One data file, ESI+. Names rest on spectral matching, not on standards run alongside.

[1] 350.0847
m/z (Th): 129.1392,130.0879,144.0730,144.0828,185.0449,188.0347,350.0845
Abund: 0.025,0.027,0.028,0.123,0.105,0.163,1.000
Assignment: Likely formula C14H17NO8 ([M+Na]+, ion C14H17NNaO8+). Another ion of the same compound would help confirm this. Retention 1.5 min.

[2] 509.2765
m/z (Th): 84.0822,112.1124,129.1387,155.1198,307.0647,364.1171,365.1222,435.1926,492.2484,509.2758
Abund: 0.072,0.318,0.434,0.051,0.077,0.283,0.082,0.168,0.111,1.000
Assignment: Fragments: 492.2484 C28H34N3O5+, 435.1926 C25H27N2O5+, 129.1387 C7H17N2+, 112.1124 C7H14N+. Likely formula C28H36N4O5 ([M+H]+, ion C28H37N4O5+). Retention 1.2 min.

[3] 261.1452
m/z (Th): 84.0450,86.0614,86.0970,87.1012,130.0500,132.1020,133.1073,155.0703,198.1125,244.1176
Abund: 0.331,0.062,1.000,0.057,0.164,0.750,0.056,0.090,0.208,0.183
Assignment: Fragments: 132.1020 C6H14NO2+, 86.0970 C5H12N+, 84.0450 C4H6NO+. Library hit: gamma-Glutamylleucine; C11H20N2O5; [M+H]+; CC(C)CC(NC(=O)CCC(N)C(=O)O)C(=O)O. A positional isomer or stereoisomer could give the same spectrum. Class: Organic acids and derivatives / Carboxylic acids and derivatives. Retention 0.9 min.

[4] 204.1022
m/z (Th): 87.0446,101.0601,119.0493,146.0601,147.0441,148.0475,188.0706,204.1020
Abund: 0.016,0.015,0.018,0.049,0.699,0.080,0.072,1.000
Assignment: Fragments: 188.0706 C11H10NO2+, 147.0441 C9H7O2+, 146.0601 C9H8NO+. The ion is C12H14NO2+. Retention 1.3 min.

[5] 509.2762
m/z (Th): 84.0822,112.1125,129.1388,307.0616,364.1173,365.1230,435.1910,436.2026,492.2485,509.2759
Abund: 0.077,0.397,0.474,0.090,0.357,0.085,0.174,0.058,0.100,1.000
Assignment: Fragment formulas: 129.1388 C7H17N2+, 112.1125 C7H14N+. Likely formula C28H36N4O5 ([M+H]+, ion C28H37N4O5+). Retention 1.3 min.

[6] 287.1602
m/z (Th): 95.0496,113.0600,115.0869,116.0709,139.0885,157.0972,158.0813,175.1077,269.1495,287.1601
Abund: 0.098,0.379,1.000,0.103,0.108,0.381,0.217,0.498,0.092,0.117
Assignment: Fragments: 175.1077 C7H15N2O3+, 157.0972 C7H13N2O2+, 115.0869 C5H11N2O+, 113.0600 C6H9O2+. Likely formula C13H22N2O5 ([M+H]+, ion C13H23N2O5+). Class: Carboxylic acids and derivatives. Retention 1.4 min.
Candidates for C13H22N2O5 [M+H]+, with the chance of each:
CC(=O)NC(CCCNC(=O)C=C(C)CCO)C(=O)O (in silico), p=0.16
CC(=O)CCCC(=O)NCCCC(NC(C)=O)C(=O)O (in silico), p=0.03
other, p=0.81

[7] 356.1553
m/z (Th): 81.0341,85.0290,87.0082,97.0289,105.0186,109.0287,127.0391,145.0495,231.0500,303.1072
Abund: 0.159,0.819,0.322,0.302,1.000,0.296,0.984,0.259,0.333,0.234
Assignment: Likely formula C13H22O10 ([M+NH4]+, ion C13H26NO10+). Retention 0.9 min.

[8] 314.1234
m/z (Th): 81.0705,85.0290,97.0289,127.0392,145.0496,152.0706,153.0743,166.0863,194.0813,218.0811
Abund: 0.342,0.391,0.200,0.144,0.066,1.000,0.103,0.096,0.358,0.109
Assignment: Fragments: 194.0813 C10H12NO3+, 152.0706 C8H10NO2+, 85.0290 C4H5O2+. Likely formula C14H19NO7 ([M+H]+, ion C14H20NO7+). Retention 1.0 min.
Candidates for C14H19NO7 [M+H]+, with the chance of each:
O=C1C2CC=CCC2C(=O)N1C1OC(CO)C(O)C(O)C1O (in silico), p=0.20
other, p=0.80

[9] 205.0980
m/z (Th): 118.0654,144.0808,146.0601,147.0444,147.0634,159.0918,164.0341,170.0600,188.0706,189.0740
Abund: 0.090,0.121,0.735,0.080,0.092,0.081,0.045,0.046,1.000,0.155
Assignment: Main product ions: 188.0706 C11H10NO2+, 146.0601 C9H8NO+, 144.0808 C10H10N+. [M+H]+ of Tryptophan (C11H12N2O2); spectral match. NC(Cc1c[nH]c2ccccc12)C(=O)O Alternative with the same formula: O=C(O)CNCc1c[nH]c2ccccc12. Class: Organoheterocyclic compounds > Indoles and derivatives. Retention 0.9 min.

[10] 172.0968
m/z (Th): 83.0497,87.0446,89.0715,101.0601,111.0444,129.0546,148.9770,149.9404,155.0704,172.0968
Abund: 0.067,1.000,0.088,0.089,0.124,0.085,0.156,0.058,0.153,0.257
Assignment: Main product ions: 155.0704 C8H11O3+, 111.0444 C6H7O2+, 87.0446 C4H7O2+. The ion is C8H14NO3+. Retention 1.4 min.

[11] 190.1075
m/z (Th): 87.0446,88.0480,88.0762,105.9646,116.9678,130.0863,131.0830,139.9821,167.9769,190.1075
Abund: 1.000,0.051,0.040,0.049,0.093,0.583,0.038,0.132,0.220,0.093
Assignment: Assigned ions: 130.0863 C6H12NO2+, 87.0446 C4H7O2+. The ion is C8H16NO4+. Class: Carboxylic acids and derivatives. Retention 1.4 min.

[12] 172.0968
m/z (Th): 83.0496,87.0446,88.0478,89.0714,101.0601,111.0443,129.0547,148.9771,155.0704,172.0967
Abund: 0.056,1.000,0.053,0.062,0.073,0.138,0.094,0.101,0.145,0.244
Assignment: Fragments: 155.0704 C8H11O3+, 129.0547 C6H9O3+, 111.0443 C6H7O2+, 87.0446 C4H7O2+. The ion is C8H14NO3+. Retention 1.5 min.

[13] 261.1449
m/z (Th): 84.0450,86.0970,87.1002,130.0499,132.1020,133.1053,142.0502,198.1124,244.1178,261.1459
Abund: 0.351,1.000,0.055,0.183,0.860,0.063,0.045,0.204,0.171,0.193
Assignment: Neutral losses: C5H7NO3 (pyroglutamic acid) to 132.1020. Diagnostic: 86.0970 leucine/isoleucine immonium. Neutral formula C11H20N2O5 ([M+H]+); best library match gamma-Glutamylleucine, SMILES CC(C)CC(NC(=O)CCC(N)C(=O)O)C(=O)O. Regioisomers cannot be ruled out by MS2. Class: Organic acids and derivatives / Carboxylic acids and derivatives. Retention 1.2 min.

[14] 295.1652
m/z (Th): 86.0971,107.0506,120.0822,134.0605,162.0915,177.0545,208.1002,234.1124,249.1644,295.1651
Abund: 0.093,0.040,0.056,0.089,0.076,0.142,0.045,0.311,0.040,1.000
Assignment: Peaks explained: 234.1124 C13H16NO3+, 177.0545 C10H9O3+, 86.0971 C5H12N+. The ion is C15H23N2O4+. Retention 0.9 min.
Candidates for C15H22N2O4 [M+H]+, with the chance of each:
COc1cc(C=CC(=O)NCCC[N+](C)(C)[O-])ccc1O (in silico), p=0.10
other, p=0.90

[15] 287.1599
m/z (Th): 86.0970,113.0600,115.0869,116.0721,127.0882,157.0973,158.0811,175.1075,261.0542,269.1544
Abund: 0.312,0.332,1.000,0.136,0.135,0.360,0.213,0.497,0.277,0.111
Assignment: Main product ions: 175.1075 C7H15N2O3+, 157.0973 C7H13N2O2+, 115.0869 C5H11N2O+. Likely formula C13H22N2O5 ([M+H]+, ion C13H23N2O5+). Class: Carboxylic acids and derivatives. Retention 1.1 min.
Candidates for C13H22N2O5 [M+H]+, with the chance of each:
CC(=O)NC(CCCNC(=O)C=C(C)CCO)C(=O)O (in silico), p=0.16
CC(=O)CCCC(=O)NCCCC(NC(C)=O)C(=O)O (in silico), p=0.03
other, p=0.81

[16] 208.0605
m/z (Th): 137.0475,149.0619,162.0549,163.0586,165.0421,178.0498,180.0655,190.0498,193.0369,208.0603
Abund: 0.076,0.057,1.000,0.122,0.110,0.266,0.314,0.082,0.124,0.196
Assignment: Main product ions: 180.0655 C9H10NO3+, 162.0549 C9H8NO2+. The ion is C10H10NO4+. Retention 1.5 min.

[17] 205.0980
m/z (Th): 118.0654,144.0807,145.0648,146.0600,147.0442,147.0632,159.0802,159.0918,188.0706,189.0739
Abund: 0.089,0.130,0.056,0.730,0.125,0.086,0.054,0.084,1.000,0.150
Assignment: Peaks explained: 188.0706 C11H10NO2+, 146.0600 C9H8NO+. C11H12N2O2, [M+H]+: Tryptophan or an isomer (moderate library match). NC(Cc1c[nH]c2ccccc12)C(=O)O Ambiguous: O=C(O)CNCc1c[nH]c2ccccc12 fits too. (Organoheterocyclic compounds / Indoles and derivatives). Retention 0.8 min.

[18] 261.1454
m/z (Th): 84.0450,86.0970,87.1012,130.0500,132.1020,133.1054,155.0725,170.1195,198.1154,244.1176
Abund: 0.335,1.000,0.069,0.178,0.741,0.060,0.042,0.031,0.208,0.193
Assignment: Assigned ions: 132.1020 C6H14NO2+, 86.0970 C5H12N+. [M+H]+ of gamma-Glutamylleucine (C11H20N2O5); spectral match. CC(C)CC(NC(=O)CCC(N)C(=O)O)C(=O)O Isomers are not excluded. Compound class: Organic acids and derivatives > Carboxylic acids and derivatives. Retention 1.0 min.

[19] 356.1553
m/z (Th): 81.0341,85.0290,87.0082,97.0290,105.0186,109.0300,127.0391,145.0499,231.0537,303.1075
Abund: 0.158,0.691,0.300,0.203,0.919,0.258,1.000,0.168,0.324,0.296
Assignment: Fragment formulas: 127.0391 C6H7O3+, 105.0186 C3H5O4+. Likely formula C13H22O10 ([M+NH4]+, ion C13H26NO10+). Retention 1.0 min.

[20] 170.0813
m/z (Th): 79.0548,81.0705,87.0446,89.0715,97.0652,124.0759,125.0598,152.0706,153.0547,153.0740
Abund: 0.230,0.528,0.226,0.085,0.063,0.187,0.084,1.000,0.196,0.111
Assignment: Fragments: 152.0706 C8H10NO2+, 81.0705 C6H9+, 79.0548 C6H7+. The ion is C8H12NO3+. Retention 1.1 min.

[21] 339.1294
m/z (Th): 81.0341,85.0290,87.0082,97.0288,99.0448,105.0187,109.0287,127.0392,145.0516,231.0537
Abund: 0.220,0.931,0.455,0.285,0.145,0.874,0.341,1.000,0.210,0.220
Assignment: Fragment formulas: 127.0392 C6H7O3+, 105.0187 C3H5O4+, 85.0290 C4H5O2+. Likely formula C13H22O10 ([M+H]+, ion C13H23O10+). Retention 0.9 min.

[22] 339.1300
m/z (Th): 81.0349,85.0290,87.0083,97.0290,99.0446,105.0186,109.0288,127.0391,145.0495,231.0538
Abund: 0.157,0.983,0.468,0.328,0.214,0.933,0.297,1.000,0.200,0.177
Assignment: Peaks explained: 127.0391 C6H7O3+, 105.0186 C3H5O4+, 85.0290 C4H5O2+. Likely formula C13H22O10 ([M+H]+, ion C13H23O10+). Retention 1.0 min.

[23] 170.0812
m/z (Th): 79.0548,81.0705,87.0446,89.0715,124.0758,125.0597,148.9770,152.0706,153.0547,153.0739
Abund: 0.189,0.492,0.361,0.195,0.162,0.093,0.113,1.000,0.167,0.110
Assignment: The ion is C8H12NO3+. Retention 1.0 min.

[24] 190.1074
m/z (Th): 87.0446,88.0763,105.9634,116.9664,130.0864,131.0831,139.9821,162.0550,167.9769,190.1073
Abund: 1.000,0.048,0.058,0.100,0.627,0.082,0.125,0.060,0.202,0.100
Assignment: Fragment formulas: 130.0864 C6H12NO2+, 87.0446 C4H7O2+. The ion is C8H16NO4+. Class: Carboxylic acids and derivatives. Retention 1.5 min.

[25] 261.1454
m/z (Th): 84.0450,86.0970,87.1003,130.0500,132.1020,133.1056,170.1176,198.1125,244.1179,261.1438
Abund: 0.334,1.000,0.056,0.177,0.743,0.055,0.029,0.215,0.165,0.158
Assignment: The precursor loses C5H7NO3 (pyroglutamic acid) to 132.1020. Characteristic ions: 86.0970 leucine/isoleucine immonium. C11H20N2O5, seen as [M+H]+. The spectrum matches gamma-Glutamylleucine, CC(C)CC(NC(=O)CCC(N)C(=O)O)C(=O)O (MSI level 2). No standard was run, so an isomer is possible. Compound class: Organic acids and derivatives / Carboxylic acids and derivatives. Retention 1.1 min.

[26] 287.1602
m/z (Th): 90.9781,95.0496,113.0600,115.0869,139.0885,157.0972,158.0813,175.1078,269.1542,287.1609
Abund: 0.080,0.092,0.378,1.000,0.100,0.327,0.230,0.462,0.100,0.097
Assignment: Peaks explained: 175.1078 C7H15N2O3+, 157.0972 C7H13N2O2+, 115.0869 C5H11N2O+, 113.0600 C6H9O2+. Likely formula C13H22N2O5 ([M+H]+, ion C13H23N2O5+). Class: Carboxylic acids and derivatives. Retention 1.3 min.
Candidates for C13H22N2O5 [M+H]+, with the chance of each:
CC(=O)NC(CCCNC(=O)C=C(C)CCO)C(=O)O (in silico), p=0.16
CC(=O)CCCC(=O)NCCCC(NC(C)=O)C(=O)O (in silico), p=0.03
other, p=0.81

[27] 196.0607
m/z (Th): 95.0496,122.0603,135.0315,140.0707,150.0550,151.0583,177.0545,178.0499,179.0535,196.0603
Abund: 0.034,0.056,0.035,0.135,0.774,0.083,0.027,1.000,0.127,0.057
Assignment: Assigned ions: 178.0499 C9H8NO3+, 150.0550 C8H8NO2+, 140.0707 C7H10NO2+, 122.0603 C7H8NO+. The ion is C9H10NO4+. Retention 1.5 min.

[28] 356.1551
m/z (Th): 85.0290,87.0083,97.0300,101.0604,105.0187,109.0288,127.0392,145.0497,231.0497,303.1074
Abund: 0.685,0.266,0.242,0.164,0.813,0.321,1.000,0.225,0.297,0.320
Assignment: Fragment formulas: 127.0392 C6H7O3+, 109.0288 C6H5O2+, 105.0187 C3H5O4+, 85.0290 C4H5O2+. Likely formula C13H22O10 ([M+NH4]+, ion C13H26NO10+). Retention 1.1 min.

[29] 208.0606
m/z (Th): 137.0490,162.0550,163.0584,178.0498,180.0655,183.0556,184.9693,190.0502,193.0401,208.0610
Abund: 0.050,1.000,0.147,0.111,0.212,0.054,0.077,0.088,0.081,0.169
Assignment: Main product ions: 180.0655 C9H10NO3+, 178.0498 C9H8NO3+, 162.0550 C9H8NO2+. Likely formula C10H9NO4 ([M+H]+, ion C10H10NO4+). Retention 1.2 min.
Candidates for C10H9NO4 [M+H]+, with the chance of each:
2-(6-methoxy-1,2-benzoxazol-3-yl)acetic acid, COc1ccc2c(CC(=O)O)noc2c1, p=0.17
other, p=0.83

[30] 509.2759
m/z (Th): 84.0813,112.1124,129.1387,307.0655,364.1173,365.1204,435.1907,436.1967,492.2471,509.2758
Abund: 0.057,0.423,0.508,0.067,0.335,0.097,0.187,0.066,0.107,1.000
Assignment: Fragments: 435.1907 C25H27N2O5+, 129.1387 C7H17N2+, 112.1124 C7H14N+, 84.0813 C5H10N+. Likely formula C28H36N4O5 ([M+H]+, ion C28H37N4O5+). Retention 1.5 min.

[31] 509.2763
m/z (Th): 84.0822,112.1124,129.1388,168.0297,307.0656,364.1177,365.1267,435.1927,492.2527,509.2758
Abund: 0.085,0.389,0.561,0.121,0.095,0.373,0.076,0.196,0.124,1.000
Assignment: Assigned ions: 129.1388 C7H17N2+, 112.1124 C7H14N+. Likely formula C28H36N4O5 ([M+H]+, ion C28H37N4O5+). Retention 1.1 min.

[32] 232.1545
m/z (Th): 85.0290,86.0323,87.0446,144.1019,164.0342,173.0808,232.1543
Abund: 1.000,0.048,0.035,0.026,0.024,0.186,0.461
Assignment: The precursor loses C3H9N (trimethylamine) to 173.0808. Marker ions: 85.0290 acylcarnitine marker. Lipid CAR 4:0 (C11H21NO4, [M+H]+), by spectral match. Belongs to acylcarnitine. Retention 0.8 min.

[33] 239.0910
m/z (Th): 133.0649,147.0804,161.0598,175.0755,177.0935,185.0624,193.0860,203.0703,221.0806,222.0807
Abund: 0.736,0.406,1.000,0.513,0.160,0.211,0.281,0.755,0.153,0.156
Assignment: Peaks explained: 203.0703 C12H11O3+, 161.0598 C10H9O2+. Likely formula C12H14O5 ([M+H]+, ion C12H15O5+). Retention 1.2 min.

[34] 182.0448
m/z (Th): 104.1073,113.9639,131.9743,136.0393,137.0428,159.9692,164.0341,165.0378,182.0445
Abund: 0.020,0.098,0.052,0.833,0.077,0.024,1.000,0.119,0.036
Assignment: Fragment formulas: 164.0341 C8H6NO3+, 136.0393 C7H6NO2+. [M+H]+ of C8H7NO4. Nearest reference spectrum DIBOA, OC1Oc2ccccc2N(O)C1=O; the fit is partial, so an isomer is as likely. Belongs to Organoheterocyclic compounds > Benzoxazines. Retention 0.9 min.

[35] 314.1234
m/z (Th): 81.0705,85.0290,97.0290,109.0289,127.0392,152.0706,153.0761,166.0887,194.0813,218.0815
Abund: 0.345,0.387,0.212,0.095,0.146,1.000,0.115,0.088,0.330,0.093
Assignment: Fragments: 152.0706 C8H10NO2+, 85.0290 C4H5O2+. Likely formula C14H19NO7 ([M+H]+, ion C14H20NO7+). Retention 0.9 min.
Candidates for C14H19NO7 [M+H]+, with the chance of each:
O=C1C2CC=CCC2C(=O)N1C1OC(CO)C(O)C(O)C1O (in silico), p=0.20
other, p=0.80

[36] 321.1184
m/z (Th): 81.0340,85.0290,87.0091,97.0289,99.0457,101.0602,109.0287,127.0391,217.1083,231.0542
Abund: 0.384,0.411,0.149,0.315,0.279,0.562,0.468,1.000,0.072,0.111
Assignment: Assigned ions: 127.0391 C6H7O3+, 109.0287 C6H5O2+, 101.0602 C5H9O2+. Likely formula C13H20O9 ([M+H]+, ion C13H21O9+). Retention 1.0 min.

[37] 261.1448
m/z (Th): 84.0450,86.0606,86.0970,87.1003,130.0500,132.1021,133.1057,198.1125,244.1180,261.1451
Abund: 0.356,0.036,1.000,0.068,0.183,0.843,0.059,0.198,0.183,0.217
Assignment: Main product ions: 132.1021 C6H14NO2+, 86.0970 C5H12N+, 84.0450 C4H6NO+. [M+H]+ of gamma-Glutamylleucine (C11H20N2O5); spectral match. CC(C)CC(NC(=O)CCC(N)C(=O)O)C(=O)O Stereochemistry is not determined. Class: Carboxylic acids and derivatives. Retention 1.3 min.

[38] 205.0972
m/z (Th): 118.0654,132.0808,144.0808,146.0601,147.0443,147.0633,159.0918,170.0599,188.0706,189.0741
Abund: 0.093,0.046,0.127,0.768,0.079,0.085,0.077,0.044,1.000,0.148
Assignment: Peaks explained: 188.0706 C11H10NO2+, 146.0601 C9H8NO+, 144.0808 C10H10N+. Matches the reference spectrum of Tryptophan. Formula C11H12N2O2, ion [M+H]+, structure NC(Cc1c[nH]c2ccccc12)C(=O)O. Alternative with the same formula: O=C(O)CNCc1c[nH]c2ccccc12. Belongs to Organoheterocyclic compounds / Indoles and derivatives. Retention 1.0 min.

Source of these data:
Organism: Zea mays
Mass spectrometer: Q-Exactive
Health: healthy
Method: Q-Exactive LC-MS/MS
Title: 3D-Maize I
MassIVE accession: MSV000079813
